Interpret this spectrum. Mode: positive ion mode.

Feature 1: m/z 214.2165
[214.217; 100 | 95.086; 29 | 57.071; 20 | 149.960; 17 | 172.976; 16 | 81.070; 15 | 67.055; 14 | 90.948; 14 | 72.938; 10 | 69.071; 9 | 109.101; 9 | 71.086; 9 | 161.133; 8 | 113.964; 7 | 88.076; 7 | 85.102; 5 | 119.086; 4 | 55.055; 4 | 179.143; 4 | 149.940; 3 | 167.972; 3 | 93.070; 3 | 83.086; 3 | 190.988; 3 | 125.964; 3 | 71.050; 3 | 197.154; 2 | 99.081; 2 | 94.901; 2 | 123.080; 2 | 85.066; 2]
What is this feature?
Assigned ions: 95.086 C7H11+, 81.070 C6H9+, 67.055 C5H7+, 57.071 C4H9+. C13H28NO+; most likely C13H27NO as [M+H]+. No structure assigned. (p = 0.90). Elutes at 287 s.
Candidates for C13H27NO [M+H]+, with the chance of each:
N-methyldodecanamide, CCCCCCCCCCCC(=O)NC (0.11)
Tridecanamide, CCCCCCCCCCCCC(N)=O (0.08)
N,N-dimethylundecanamide, CCCCCCCCCCC(=O)N(C)C (0.04)
none of these (0.77)

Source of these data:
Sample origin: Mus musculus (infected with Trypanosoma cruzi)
Acquired on: Q Exactive
Preparation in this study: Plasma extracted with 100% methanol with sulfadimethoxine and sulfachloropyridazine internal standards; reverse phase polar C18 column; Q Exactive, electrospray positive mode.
Sample metadata: treatment: carnitine; latitude and longitude as deposited: 35.19 N, 97.44 W; method: polar C18, positive mode, Q Exactive; material: blood plasma; health: acute Chagas disease; extract: methanol (100%)
Title: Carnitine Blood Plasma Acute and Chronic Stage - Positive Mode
